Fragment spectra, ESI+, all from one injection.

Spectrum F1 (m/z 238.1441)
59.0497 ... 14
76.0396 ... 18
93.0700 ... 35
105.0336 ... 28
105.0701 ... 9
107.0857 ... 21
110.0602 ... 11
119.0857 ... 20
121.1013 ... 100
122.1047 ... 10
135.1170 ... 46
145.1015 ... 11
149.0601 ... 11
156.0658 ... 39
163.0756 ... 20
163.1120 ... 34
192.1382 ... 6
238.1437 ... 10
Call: Ion formula C13H20NO3+; adduct and structure open. Class: Carboxylic acids and derivatives. Eluted at 170 s.
Fragment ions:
- m/z 59.0497 C3H7O+
- m/z 76.0396 C2H6NO2+
- m/z 93.0700 C7H9+
- m/z 105.0336 C7H5O+
- m/z 105.0701 C8H9+
- m/z 107.0857 C8H11+
- m/z 110.0602 C6H8NO+
- m/z 119.0857 C9H11+
- m/z 121.1013 C9H13+
- m/z 135.1170 C10H15+
- m/z 145.1015 C11H13+
- m/z 149.0601 C9H9O2+
- m/z 156.0658 C7H10NO3+
- m/z 163.0756 C10H11O2+
- m/z 163.1120 C11H15O+
- m/z 192.1382 C12H18NO+
- m/z 238.1437 C13H20NO3+ precursor

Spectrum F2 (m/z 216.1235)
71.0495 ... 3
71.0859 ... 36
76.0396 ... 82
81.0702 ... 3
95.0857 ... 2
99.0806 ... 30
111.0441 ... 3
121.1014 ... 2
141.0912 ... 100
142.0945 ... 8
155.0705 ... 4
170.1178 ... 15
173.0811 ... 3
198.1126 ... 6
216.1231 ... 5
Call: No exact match. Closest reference: 3-oxo-C8-homoserine lactone, CCCCCC(=O)CC(=O)NC1CCOC1=O ([M+H]+ 242.1387), shifted by -26.0157 (-C2H2). So [M+H]+ of C10H17NO4. The formula is firmer than the structure. Eluted at 171 s.
Fragment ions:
- m/z 71.0859 C5H11+
- m/z 76.0396 C2H6NO2+
- m/z 95.0857 C7H11+
- m/z 99.0806 C6H11O+
- m/z 141.0912 C8H13O2+
- m/z 170.1178 C9H16NO2+
- m/z 198.1126 C10H16NO3+
- m/z 216.1231 C10H18NO4+ precursor

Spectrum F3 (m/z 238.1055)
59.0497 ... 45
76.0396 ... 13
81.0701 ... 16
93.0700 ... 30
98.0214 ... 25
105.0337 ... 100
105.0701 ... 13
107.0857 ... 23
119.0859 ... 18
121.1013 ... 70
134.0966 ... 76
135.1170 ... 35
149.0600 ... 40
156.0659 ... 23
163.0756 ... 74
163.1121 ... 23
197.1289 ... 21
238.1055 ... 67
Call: Ion C10H17NNaO4+, likely [M+Na]+ of C10H17NO4; structure open. Class: Carboxylic acids and derivatives. This ion alone may not settle the call. Eluted at 172 s.
Fragment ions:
- m/z 59.0497 C3H7O+
- m/z 76.0396 C2H6NO2+
- m/z 81.0701 C6H9+
- m/z 93.0700 C7H9+
- m/z 98.0214 C2H5NNaO2+
- m/z 105.0337 C7H5O+
- m/z 105.0701 C8H9+
- m/z 107.0857 C8H11+
- m/z 119.0859 C9H11+
- m/z 121.1013 C9H13+
- m/z 134.0966 C9H12N+
- m/z 149.0600 C9H9O2+
- m/z 156.0659 C7H10NO3+
- m/z 163.0756 C10H11O2+
- m/z 238.1055 C10H17NNaO4+ precursor

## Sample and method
Sample origin: Mus musculus
Instrument: Q Exactive
This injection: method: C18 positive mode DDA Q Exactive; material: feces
Project: Maternal Infant Mouse Antibiotics
Repository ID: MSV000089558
